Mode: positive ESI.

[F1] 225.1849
207.1741 15 C14H23O+
198.1933 6
197.1898 100 C13H25O+
189.1636 28 C14H21+
179.1793 14 C13H23+
147.1167 7 C11H15+
137.0962 7 C9H13O+
133.1011 17
123.1167 28 C9H15+
121.1011 10 C9H13+
119.0854 13 C9H11+
109.1011 52 C8H13+
107.0855 13 C8H11+
105.0699 7 C8H9+
97.1011 23 C7H13+
95.0855 89 C7H11+
93.0698 11 C7H9+
91.0542 7 C7H7+
85.1012 8 C6H13+
83.0856 21 C6H11+
81.0700 71 C6H9+
79.0544 8 C6H7+
71.0857 17 C5H11+
71.0494 37 C4H7O+
69.0701 26 C5H9+
67.0545 33 C5H7+
57.0703 13 C4H9+
55.0547 16 C4H7+
Assignment: The ion is C14H25O2+. Class: Fatty Acyls. Elutes at 4.2 min.

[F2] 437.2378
261.1822 58
261.1477 12
245.1742 15 C13H25O4+
243.1949 11 C14H27O3+
225.1848 80 C14H25O2+
217.0320 16
207.1743 100 C14H23O+
199.0209 9
197.1898 73 C13H25O+
189.1637 74 C14H21+
179.1792 32 C13H23+
163.1482 10 C12H19+
161.1324 12 C12H17+
147.1167 12 C11H15+
141.0177 14 C6H5O4+
133.1013 21 C10H13+
123.1167 34 C9H15+
121.1011 15 C9H13+
119.0854 18 C9H11+
109.1011 45 C8H13+
107.0855 15 C8H11+
97.1011 29 C7H13+
95.0854 59 C7H11+
83.0856 22 C6H11+
81.0700 46 C6H9+
69.0701 15 C5H9+
67.0545 16 C5H7+
55.0547 10 C4H7+
Assignment: Likely formula C20H36O10 ([M+H]+, ion C20H37O10+). Class: Fatty Acyls. Elutes at 4.2 min.

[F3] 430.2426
235.1688 13 C15H23O2+
219.1745 17 C15H23O+
218.1624 15
217.1585 15 C15H21O+
201.1635 26 C15H21+
173.1323 17 C13H17+
163.1117 10 C11H15O+
161.1325 37 C12H17+
159.1167 35 C12H15+
147.1168 11 C11H15+
145.1011 50 C11H13+
141.0181 13 C6H5O4+
135.1167 16 C10H15+
133.1010 28 C10H13+
131.0852 14 C10H11+
121.1011 34 C9H13+
119.0855 100 C9H11+
114.0661 55
109.1011 28 C8H13+
107.0855 36 C8H11+
105.0698 43 C8H9+
95.0854 44 C7H11+
93.0698 33 C7H9+
85.0650 9 C5H9O+
83.0492 18 C5H7O+
81.0699 48 C6H9+
79.0544 9 C6H7+
57.0703 9 C4H9+
Assignment: Likely formula C21H32O8 ([M+NH4]+, ion C21H36NO8+). Elutes at 4.2 min.

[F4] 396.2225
203.1639 6 C11H23O3+
186.1566 5
185.1535 100 C11H21O2+
168.1464 5
167.1429 85 C11H19O+
150.1357 3
149.1324 43 C11H17+
141.0181 4
129.0909 6 C7H13O2+
125.1323 12 C9H17+
125.0960 3
123.1166 3
121.1011 7 C9H13+
115.0752 6 C6H11O2+
113.0960 3
111.0803 10 C7H11O+
109.1011 9 C8H13+
107.0854 9 C8H11+
97.1010 3
97.0647 7 C6H9O+
95.0854 14 C7H11+
93.0698 6 C7H9+
85.0284 7 C4H5O2+
83.0855 14 C6H11+
81.0699 5 C6H9+
71.0857 5 C5H11+
69.0701 10 C5H9+
57.0703 5 C4H9+
Assignment: Likely formula C17H30O9 ([M+NH4]+, ion C17H34NO9+). Elutes at 4.2 min.

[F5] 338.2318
338.2321 57 C19H32NO4+ precursor
280.1620 2
279.1584 19 C16H23O4+
195.1377 2
177.1273 5 C12H17O+
159.1168 12 C12H15+
157.0495 3
149.1324 17 C11H17+
144.1019 4
135.1167 4
133.1010 1
121.1011 2
119.0852 1
109.1010 2
107.0854 4 C8H11+
103.0389 2
95.0854 2
93.0698 6 C7H9+
86.0317 3
85.0284 100 C4H5O2+
81.0699 5 C6H9+
79.0543 6 C6H7+
71.0857 2
67.0545 2
60.0812 10 C3H10N+
Assignment: acylcarnitine; CAR 12:3; C19H31NO4; [M+H]+. Elutes at 4.3 min.

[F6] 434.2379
241.1794 6 C14H25O3+
224.1726 8
223.1692 100 C14H23O2+
205.1586 65 C14H21O+
187.1480 38 C14H19+
177.1637 12 C13H21+
167.1066 19 C10H15O2+
163.1481 88 C12H19+
161.1324 8 C12H17+
153.0909 23 C9H13O2+
149.0961 33 C10H13O+
145.1011 12 C11H13+
139.0753 6 C8H11O2+
135.1167 6 C10H15+
135.0803 32 C9H11O+
131.0854 13 C10H11+
123.1167 7 C9H15+
121.1011 27 C9H13+
121.0647 8 C8H9O+
119.0855 7 C9H11+
109.1011 20 C8H13+
107.0854 42 C8H11+
95.0854 26 C7H11+
93.0698 60 C7H9+
91.0541 7 C7H7+
81.0699 21 C6H9+
79.0543 12 C6H7+
67.0545 14 C5H7+
Assignment: Likely formula C20H32O9 ([M+NH4]+, ion C20H36NO9+). Elutes at 4.3 min.

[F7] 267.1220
267.1221 9 C14H19O5+ precursor
249.1112 5 C14H17O4+
231.1017 6 C14H15O3+
221.1169 4 C13H17O3+
211.0600 41 C10H11O5+
207.1015 27 C12H15O3+
206.1621 3
203.1065 14 C13H15O2+
194.0528 3
193.0494 51 C10H9O4+
189.0909 11 C12H13O2+
166.0579 5
165.0546 100 C9H9O3+
161.0956 3
153.0546 5 C8H9O3+
151.0390 3
149.0961 9 C10H13O+
149.0597 8 C9H9O2+
147.0438 5 C9H7O2+
133.1010 3
121.1011 4
121.0646 4 C8H9O+
119.0856 4
107.0855 5 C8H11+
101.0234 3
93.0697 4 C7H9+
81.0700 4
55.0182 4
Assignment: The ion is C14H19O5+. Elutes at 4.3 min.

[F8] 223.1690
223.1685 20 C14H23O2+ precursor
205.1585 33 C14H21O+
187.1481 22 C14H19+
181.0717 7
178.0982 10
167.1067 7 C10H15O2+
163.1481 90 C12H19+
163.0028 8
153.0910 12 C9H13O2+
149.0961 36 C10H13O+
145.1010 13 C11H13+
135.1167 8 C10H15+
135.0803 35 C9H11O+
131.0854 20
123.1168 9 C9H15+
121.1011 43 C9H13+
121.0647 14 C8H9O+
119.0854 9 C9H11+
109.1011 24 C8H13+
107.0854 67 C8H11+
105.0698 9 C8H9+
95.0855 36 C7H11+
93.0698 100 C7H9+
91.0541 13 C7H7+
81.0699 31 C6H9+
79.0544 25 C6H7+
67.0545 25 C5H7+
61.0401 10
Assignment: The ion is C14H23O2+. Possibly an in-source product of F6. Elutes at 4.3 min.

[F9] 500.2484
447.3471 2
372.1940 2
307.1898 10 C18H27O4+
292.0980 4
291.0863 5
290.1827 6
289.1791 64 C18H25O3+
271.1688 15 C18H23O2+
261.1848 3
247.0965 3
217.0858 5 C13H13O3+
203.1065 5 C13H15O2+
191.1065 37 C12H15O2+
177.0909 5 C11H13O2+
175.0753 13 C11H11O2+
163.0752 14 C10H11O2+
162.1123 43 C7H16NO3+
152.0788 4
151.1100 3
151.0753 100 C9H11O2+
141.0180 15 C6H5O4+
119.0854 2
113.0230 2
103.0386 2
95.0857 2
85.0284 6 C4H5O2+
81.0699 2
61.0401 5
Assignment: The ion is C24H38NO10+. Elutes at 4.3 min.

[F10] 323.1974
194.1525 7
177.1273 100 C12H17O+
159.1169 20 C12H15+
149.1324 50 C11H17+
147.1162 6 C11H15+
147.0764 51 C5H11N2O3+
135.1166 39 C10H15+
135.0799 5 C9H11O+
133.1008 14 C10H13+
130.0498 78 C5H8NO3+
129.0658 20 C5H9N2O2+
123.0800 5 C8H11O+
121.1011 27 C9H13+
121.0641 7 C8H9O+
119.0850 9 C9H11+
109.1007 9 C8H13+
107.0854 38 C8H11+
105.0694 7 C8H9+
101.0711 10 C4H9N2O+
95.0853 17 C7H11+
93.0699 31 C7H9+
91.0538 7 C7H7+
84.0444 25 C4H6NO+
83.0601 8 C4H7N2+
83.0488 7
81.0700 20 C6H9+
79.0541 6 C6H7+
69.0700 7 C5H9+
Assignment: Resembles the [M+H]+ spectrum of FA 11:2 amide of glutamine (m/z 311.1965); the precursor differs by +C. That gives C17H26N2O4 ([M+H]+). The link is tentative. Elutes at 4.3 min.

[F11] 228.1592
228.1597 3 C12H22NO3+ precursor
201.0099 5
186.1487 37 C10H20NO2+
182.1538 29 C11H20NO+
163.0028 9
158.9877 10
151.1116 6 C10H15O+
147.1168 4 C11H15+
141.1467 4
140.1433 100 C9H18N+
135.1165 3
133.1012 4 C10H13+
123.1167 55 C9H15+
114.0661 6
109.1011 4
107.0854 5 C8H11+
95.0855 4
86.0965 5 C5H12N+
86.0600 3
84.9599 4
83.0492 11 C5H7O+
81.0700 48 C6H9+
70.0653 9 C4H8N+
69.0701 4
67.0545 18 C5H7+
61.0401 4
60.0448 15 C2H6NO+
55.0547 4 C4H7+
Assignment: Likely formula C12H21NO3 ([M+H]+, ion C12H22NO3+). Class: Carboxylic acids and derivatives. Elutes at 4.3 min.
Candidates for C12H21NO3 [M+H]+, with the chance of each: 0.13 CCCCCC=CCC(NC(C)=O)C(=O)O (in silico) | 0.87 something else

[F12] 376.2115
376.2124 4 C21H30NO5+ precursor
301.1789 17 C19H25O3+
283.1685 13 C19H23O2+
273.1844 4 C18H25O2+
273.1483 3
255.1736 3
217.1216 3
205.1221 5 C13H17O2+
203.1064 22 C13H15O2+
199.1120 2
191.1067 3
189.0906 7 C12H13O2+
177.0908 7 C11H13O2+
166.0943 5
165.0909 100 C10H13O2+
158.0813 5 C7H12NO3+
149.0962 8 C10H13O+
137.0961 4 C9H13O+
125.0959 5 C8H13O+
121.1015 4
114.0663 3
109.1012 4 C8H13+
107.0854 3
97.1012 4 C7H13+
95.0852 2
93.0699 3
81.0699 2
76.0395 2
Assignment: The ion is C21H30NO5+. Elutes at 4.3 min.

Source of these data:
Source: Homo sapiens
Mass spectrometer: Q Exactive
Method: C18 RP-UHPLC, positive mode, Q Exactive
Clinical group: type 1 diabetes, overweight
Material: urine
Data set: IIN - Seed Urine Data
Repository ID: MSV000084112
